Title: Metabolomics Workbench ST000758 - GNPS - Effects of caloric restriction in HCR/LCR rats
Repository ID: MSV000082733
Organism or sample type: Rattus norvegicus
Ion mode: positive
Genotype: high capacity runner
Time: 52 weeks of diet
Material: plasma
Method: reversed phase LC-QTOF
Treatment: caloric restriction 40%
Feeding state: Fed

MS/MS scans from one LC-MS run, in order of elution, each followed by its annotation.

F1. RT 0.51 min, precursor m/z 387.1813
105.0705:100 (C8H9+)
387.1808:79 (C22H27O6+ (precursor))
121.0648:9 (C8H9O+)
160.9012:4
119.0483:3
281.1005:3
147.0655:3
79.0554:3
267.1200:2
369.1723:2
77.0400:2
93.0691:2
103.0566:2
129.0536:2
352.1944:1
91.0549:1
305.0522:1
83.0491:1
-> Likely formula C22H26O6 ([M+H]+, ion C22H27O6+). Confidence 0.90.
Ranked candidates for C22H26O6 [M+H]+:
  Cc1ccc(C2OC3COC(c4ccc(C)cc4)OC3C(C(O)CO)O2)cc1: 51%
  Cc1ccc(C2OCC(C3OC(c4ccc(C)cc4)OC3C(O)CO)O2)cc1: 5%
  Cc1ccc(C2OCC(C(O)C(O)C3COC(c4ccc(C)cc4)O3)O2)cc1: 4%
  none of these: 40%

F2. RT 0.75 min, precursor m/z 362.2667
327.2334:100 (C22H31O2+ loss of H2O + NH3)
143.0861:31 (C11H11+)
131.0858:30 (C10H11+)
119.0862:26 (C9H11+)
117.0703:26 (C9H9+)
129.0712:25
171.1173:22 (C13H15+ loss of C9H21NO3)
157.1009:21 (C12H13+)
145.1012:20 (C11H13+)
159.1168:19 (C12H15+)
185.1336:18 (C14H17+ loss of C8H19NO3)
133.1022:17 (C10H13+)
91.0560:17
362.2694:17 (C22H36NO3+ (precursor))
213.1638:17 (C16H21+ loss of C6H15NO3)
309.2220:16 (C22H29O+ loss of 2 H2O + NH3)
267.2120:15 (C20H27+ loss of C2H9NO3)
169.1021:14 (C13H13+ loss of C9H23NO3)
173.1331:14 (C13H17+ loss of C9H19NO3)
141.0704:14 (C11H9+)
183.1158:14
93.0715:14
199.1484:14 (C15H19+ loss of C7H17NO3)
105.0705:13 (C8H9+)
344.2620:12
155.0851:12 (C12H11+)
128.0627:11 (C10H8+•)
161.1333:11 (C12H17+)
147.1167:10 (C11H15+)
225.1631:10
291.2106:10 (C22H27+ loss of H9NO3)
211.1476:10
121.1025:9
79.0565:9
197.1313:9
187.1492:9 (C14H19+ loss of C8H17NO3)
-> Tentative composition C22H36NO3+. Confidence 0.82.

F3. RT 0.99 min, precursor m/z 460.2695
460.2714:100 (C26H38NO6+ (precursor))
425.2310:90 (C26H33O5+ loss of H2O + NH3)
119.0861:79 (C9H11+)
309.1684:49
135.0808:41 (C9H11O+)
415.2133:34 (C24H31O6+ loss of C2H7N)
249.1125:33 (C14H17O4+)
443.2468:20
133.0639:16
177.1269:15 (C12H17O+)
383.1879:12 (C23H27O5+ loss of C3H11NO)
363.3107:11
233.1147:9
443.2149:9
187.1122:8 (C13H15O+)
382.1954:8
275.1635:7 (C17H23O3+ loss of C9H15NO3)
235.0970:7 (C13H15O4+)
157.0982:7
173.0958:6 (C12H13O+)
151.0784:6
161.1316:5
107.0845:5
340.2236:4
215.1054:4
185.0963:4 (C13H13O+)
203.1026:4
169.0952:4
281.1401:4 (C15H21O5+ loss of C11H17NO)
159.1157:4
442.3351:3
425.2730:3
163.1121:3
365.1792:3
159.0815:3
400.2056:3
-> Likely formula C26H34O6 ([M+NH4]+, ion C26H38NO6+). Confidence 0.93.

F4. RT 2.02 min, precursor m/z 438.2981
438.2975:100 (C21H45NO6P+ (precursor))
266.2849:27 (C18H36N+ loss of C3H9O6P)
239.1485:24
284.2946:13 (C18H38NO+ loss of C3H7O5P)
420.2885:13 (C21H43NO5P+ loss of H2O)
421.3508:10
133.0863:5
364.2610:3 (C18H39NO4P+ loss of C3H6O2)
395.2572:3 (C19H40O6P+ loss of C2H5N)
89.0616:3
177.1110:2
155.0107:1 (C3H8O5P+)
319.1974:1
195.1225:1
127.1109:1
142.0240:1
198.0638:1
-> [M+H]+ of LPE O-16:1, C21H44NO6P. Confidence 0.93.

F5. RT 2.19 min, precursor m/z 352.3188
352.3228:100 (C22H42NO2+ (precursor))
335.2948:83 (C22H39O2+ loss of NH3)
317.2840:12 (C22H37O+ loss of H2O + NH3)
307.2990:7 (C21H39O+ loss of CH3NO)
81.0718:7
95.0864:6 (C7H11+)
109.1012:5 (C8H13+)
265.2173:5 (C17H29O2+ loss of C5H13N)
135.1176:4 (C10H15+)
163.1474:4
233.1910:3
67.0558:3
55.0561:3
299.2724:3
173.1347:3
107.0855:3
209.1859:3
137.1308:3
217.1962:2
69.0733:2
334.3171:2
83.0872:2
133.1012:2
195.1377:2
289.2820:2
194.1492:2
223.1731:2
93.0712:2
111.1173:2
97.1014:2
149.1379:2
145.1031:2
223.2016:2
187.1497:2
159.1159:2
251.2081:2
-> Composition C22H42NO2+; not identified further. Confidence 0.99.

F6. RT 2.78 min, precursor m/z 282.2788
282.2804:100 (C18H36NO+ (precursor))
265.2532:14 (C18H33O+ loss of NH3)
247.2424:13 (C18H31+ loss of H2O + NH3)
69.0717:5
135.1170:5 (C10H15+ loss of C8H21NO)
97.1025:4
83.0856:4 (C6H11+ loss of C12H25NO)
121.1012:4 (C9H13+ loss of C9H23NO)
149.1312:3
55.0568:3
163.1471:3
95.0875:3
125.0962:2 (C8H13O+ loss of C10H23N)
57.0724:2
97.0661:2
71.0869:2
81.0704:2 (C6H9+)
177.1652:2
111.1186:2
191.1791:2
139.1124:2 (C9H15O+ loss of C9H21N)
114.0908:2 (C6H12NO+ loss of C12H24)
153.1251:1
100.0768:1 (C5H10NO+ loss of C13H26)
67.0569:1
109.1022:1 (C8H13+ loss of C10H23NO)
184.1702:1 (C11H22NO+ loss of C7H14)
93.0709:1 (C7H9+ loss of C11H27NO)
156.1398:1
142.1232:1 (C8H16NO+ loss of C10H20)
123.1163:1 (C9H15+ loss of C9H21NO)
107.0868:1 (C8H11+ loss of C10H25NO)
226.2152:1
170.1540:1 (C10H20NO+ loss of C8H16)
125.1325:1 (C9H17+ loss of C9H19NO)
111.0815:1 (C7H11O+ loss of C11H25N)
-> Likely formula C18H35NO ([M+H]+, ion C18H36NO+). Class: Fatty Acyls. Confidence 0.90.

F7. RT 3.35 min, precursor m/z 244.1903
244.1897:100 (C13H26NO3+ (precursor))
227.1638:56 (C13H23O3+ loss of NH3)
181.1588:41 (C12H21O+ loss of CH5NO2)
163.1491:39 (C12H19+ loss of CH7NO3)
226.1817:23 (C13H24NO2+ loss of H2O)
198.1828:16
55.0564:12
81.0708:12 (C6H9+ loss of C7H17NO3)
69.0717:11
107.0850:10 (C8H11+ loss of C5H15NO3)
83.0864:10 (C6H11+ loss of C7H15NO3)
121.1016:9 (C9H13+ loss of C4H13NO3)
93.0715:9
97.1022:8 (C7H13+ loss of C6H13NO3)
79.0573:8
111.0821:8
109.0988:7
209.1630:6
67.0565:6
95.0879:5
71.0852:5 (C5H11+ loss of C8H15NO3)
101.0091:5
173.1265:5
143.0516:5
209.1512:5
97.0690:5
57.0740:4
82.9994:4
216.1929:4
161.0635:4
180.1722:4
139.1147:3
124.0253:3
123.1168:3 (C9H15+ loss of C4H11NO3)
209.1148:3
131.0862:3 (C10H11+ loss of C3H15NO3)
-> Composition C13H26NO3+; not identified further. Class: Fatty Acyls. Confidence 1.00.
Ranked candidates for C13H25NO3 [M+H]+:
  13-amino-13-oxotridecanoic acid, NC(=O)CCCCCCCCCCCC(=O)O (in silico): 11%
  none of these: 89%

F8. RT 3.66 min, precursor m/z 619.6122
310.3114:100 (C20H40NO+)
619.6171:23 (C40H79N2O2+ (precursor))
513.2479:11
184.0722:11
293.2857:8 (C20H37O+)
275.2730:7 (C20H35+)
499.3024:4
149.1318:3
391.2741:3
88.1114:3
83.0891:2
104.1077:2
142.1280:2
310.3566:2
261.1046:2
-> Composition C40H79N2O2+; not identified further. Confidence 0.95.

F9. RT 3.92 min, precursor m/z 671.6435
336.3272:100 (C22H42NO+)
671.6462:73 (C44H83N2O2+ (precursor))
319.2999:45 (C22H39O+)
301.2922:10
343.3412:7
335.3066:6 (C21H39N2O+)
654.2969:4
369.3416:4
254.2537:4
235.2416:4 (C17H31+)
342.3313:3
343.3653:2
318.2796:2
303.0411:2
301.3153:2
611.3295:2
95.0888:2
238.2182:2
370.3594:2
149.1327:2
133.1027:2
121.1054:1
109.1064:1
224.1987:1
83.0881:1
184.0652:1
654.3421:1
654.4937:1
147.1135:1
128.1020:1
-> Composition C44H83N2O2+; not identified further. Confidence 0.98.

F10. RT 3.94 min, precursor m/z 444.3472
203.0702:100 (C12H11O3+)
259.1328:65 (C16H19O3+ loss of C12H27N)
315.1961:62 (C20H27O3+ loss of C8H19N)
371.2577:35 (C24H35O3+ loss of C4H11N)
221.1543:15 (C14H21O2+)
427.3158:12
233.1507:4
388.2911:3
57.0729:3
427.3558:2
427.3860:2
185.0576:2
184.0727:1
388.2747:1
-> Likely formula C28H42O3 ([M+NH4]+, ion C28H46NO3+). Confidence 0.90.
Ranked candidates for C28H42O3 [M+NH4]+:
  CC(C)(C)c1cc(Oc2cc(C(C)(C)C)cc(C(C)(C)C)c2O)c(O)c(C(C)(C)C)c1: 25%
  CC(C)(C)c1cc(Oc2cc(C(C)(C)C)c(O)c(C(C)(C)C)c2)cc(C(C)(C)C)c1O: 21%
  CC(C)(C)c1cc(Oc2cc(C(C)(C)C)c(O)cc2C(C)(C)C)c(C(C)(C)C)cc1O: 6%
  CC(C)(C)c1cc(O)cc(C(C)(C)C)c1Oc1c(C(C)(C)C)cc(O)cc1C(C)(C)C: 5%
  CC(C)(C)c1c(O)ccc(Oc2ccc(O)c(C(C)(C)C)c2C(C)(C)C)c1C(C)(C)C: 3%
  none of these: 40%

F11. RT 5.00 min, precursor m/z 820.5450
820.5447:100 (C44H80NNaO9P+ (precursor))
761.4735:19 (C41H71NaO9P+ loss of C3H9N)
637.4798:11
792.4946:1
802.5803:1
184.0726:1
219.1736:1
-> Likely formula C44H80NO9P ([M+Na]+, ion C44H80NNaO9P+). Class: Glycerophospholipids. Confidence 0.91.

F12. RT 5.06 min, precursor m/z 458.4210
458.4200:100 (C27H56NO4+ (precursor))
325.3098:12 (C21H41O2+ loss of C6H15NO2)
174.1489:11 (C9H20NO2+)
156.1381:3 (C9H18NO+)
440.4074:1
98.0966:1 (C6H12N+)
398.3136:1
-> Likely formula C27H55NO4 ([M+H]+, ion C27H56NO4+). Class: Fatty Acyls. Confidence 0.94.
Ranked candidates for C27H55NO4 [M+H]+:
  CCCCCCCCCCCCCCCCCC(=O)OC(C)CN(CC(C)O)CC(C)O (in silico): 10%
  none of these: 90%

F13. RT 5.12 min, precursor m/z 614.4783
369.3514:100 (C27H45+)
614.4761:14 (C38H64NO5+ (precursor))
579.4413:11 (C38H59O4+ loss of H2O + NH3)
147.1166:2
161.1322:2
243.2113:2
259.2422:1
189.1629:1
287.2722:1
233.2264:1
215.1803:1
555.3998:1
597.4536:1
257.2281:1
149.1326:1
229.1060:1
-> Likely formula C38H60O5 ([M+NH4]+, ion C38H64NO5+). Class: Steroids and steroid derivatives. Confidence 0.82.

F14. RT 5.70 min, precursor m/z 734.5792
572.5196:100 (C38H68O3+•)
554.5174:54 (C34H68NO4+ loss of C6H12O6)
383.3286:12
536.5065:9 (C34H66NO3+ loss of C6H14O7)
384.3320:8
282.2789:8 (C18H36NO+)
717.5667:6
369.3546:4 (C27H45+)
184.0768:3
681.5179:3
716.5544:3
264.2702:3
300.2901:3
717.5084:2
717.5378:2
265.2562:2
370.3524:2
367.3350:2
698.5513:2
518.4869:2
384.3446:1
552.7551:1
716.5049:1
385.0055:1
567.1843:1
554.5599:1
-> Likely formula C40H79NO10 ([M+H]+, ion C40H80NO10+). Confidence 0.97.

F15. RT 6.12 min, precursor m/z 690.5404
690.5405:100 (C38H77NO7P+ (precursor))
184.0733:18 (C5H15NO4P+)
369.3494:11
575.4999:3
124.9961:1
243.2080:1
637.4808:1
287.1454:1
184.0967:1
203.1716:1
-> Level 3: PC O-30:1 | C38H76NO7P | [M+H]+.

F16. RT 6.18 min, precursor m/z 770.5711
770.5705:100 (C43H81NO8P+ (precursor))
184.0733:18 (C5H15NO4P+)
369.3506:10 (C27H45+)
367.3369:2 (C27H43+)
717.5833:2
735.5580:1
367.2109:1
349.2044:1
717.5347:1
370.3534:1
752.5724:1
-> Tentative composition C43H81NO8P+. Class: Glycerophospholipids. Confidence 0.81.

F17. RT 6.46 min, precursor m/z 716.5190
575.5021:100 (C37H67O4+ loss of C2H8NO4P)
184.0724:53 (C9H12O4+•)
369.3489:13
684.5087:10
699.5212:6
384.3351:4
714.2410:4
383.3293:3
370.3623:3
698.5944:3
601.5096:3
367.3407:2
575.5993:2
383.3439:2
663.5432:2
368.3419:2
699.5739:2
681.5172:2
-> Composition C39H75NO8P+; not identified further. Confidence 0.95.

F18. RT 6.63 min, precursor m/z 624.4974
369.3520:100 (C27H45+)
589.4550:28
221.1171:18 (C13H17O3+)
624.5014:17 (C40H66NO4+ (precursor))
607.4762:5 (C40H63O4+ loss of NH3)
273.2584:3
371.3470:3
564.4490:3
259.2451:3
161.1350:3
161.0984:2
287.2691:2
229.2035:2
121.1002:2
147.1169:2
243.2129:2
370.3447:1
185.0912:1
93.0718:1
-> Likely formula C40H62O4 ([M+NH4]+, ion C40H66NO4+). Class: Steroids and steroid derivatives. Confidence 0.96.
Ranked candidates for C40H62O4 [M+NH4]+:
  CC(C)CCCC(C)C1CCC2C3CC=C4CC(OC(=O)CCCCOC(=O)C5CC6C=CC5C6)CCC4(C)C3CCC12C: 11%
  none of these: 89%
